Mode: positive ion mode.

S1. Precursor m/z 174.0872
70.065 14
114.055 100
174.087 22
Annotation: Composition C6H12N3O3+; not identified further. Retention 2.5 min.
Chance of each structure for C6H11N3O3 [M+H]+: 0.41 2-oxoarginine, N=C(N)NCCCC(=O)C(=O)O; 0.59 not listed
Fragment ions: 70.065 C4H8N+; 114.055 C5H8NO2+ (loss of CH4N2O); 174.087 C6H12N3O3+ precursor

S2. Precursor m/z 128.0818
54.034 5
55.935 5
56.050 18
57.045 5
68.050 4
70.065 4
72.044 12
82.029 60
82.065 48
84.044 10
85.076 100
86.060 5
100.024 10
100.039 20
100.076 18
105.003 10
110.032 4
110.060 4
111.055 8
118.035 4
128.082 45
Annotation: Composition C5H10N3O+; not identified further. Retention 2.4 min.
Fragment ions: 54.034 C3H4N+ (loss of C2H6N2O); 56.050 C3H6N+ (loss of C2H4N2O); 57.045 C2H5N2+ (loss of C3H5NO); 72.044 C3H6NO+ (loss of C2H4N2); 82.029 C4H4NO+ (loss of CH6N2); 84.044 C4H6NO+ (loss of CH4N2); 85.076 C4H9N2+ (loss of HNCO); 86.060 C4H8NO+ (loss of CH2N2); 111.055 C5H7N2O+ (loss of NH3); 128.082 C5H10N3O+ precursor

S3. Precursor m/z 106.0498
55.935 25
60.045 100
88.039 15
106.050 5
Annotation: C3H8NO3+; most likely C3H7NO3 as [M+H]+. No structure assigned. Class: Carboxylic acids and derivatives. Retention 2.0 min.
Chance of each structure for C3H7NO3 [M+H]+: 0.40 SERINE, NC(CO)C(=O)O; 0.60 not listed
Fragment ions: 60.045 C2H6NO+ (loss of CH2O2); 88.039 C3H6NO2+ (loss of H2O); 106.050 C3H8NO3+ precursor

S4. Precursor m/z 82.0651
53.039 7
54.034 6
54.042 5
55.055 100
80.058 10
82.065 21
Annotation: Composition C5H8N+; not identified further. Another ion of the same compound would help confirm this. Retention 2.1 min.
Fragment ions: 53.039 C4H5+ (loss of CH3N); 54.034 C3H4N+ (loss of C2H4); 55.055 C4H7+ (loss of HCN); 82.065 C5H8N+ precursor

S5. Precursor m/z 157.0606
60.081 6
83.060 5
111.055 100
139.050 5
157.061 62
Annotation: Composition C6H9N2O3+; not identified further. Retention 1.9 min.
Fragment ions: 83.060 C4H7N2+ (loss of C2H2O3); 111.055 C5H7N2O+ (loss of CH2O2); 139.050 C6H7N2O2+ (loss of H2O); 157.061 C6H9N2O3+ precursor

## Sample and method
Organism: Homo sapiens
Sample: method: LC-MS/MS positive, data-dependent MS2 setting IE1; material: serum (reference material SRM 971)
Dataset: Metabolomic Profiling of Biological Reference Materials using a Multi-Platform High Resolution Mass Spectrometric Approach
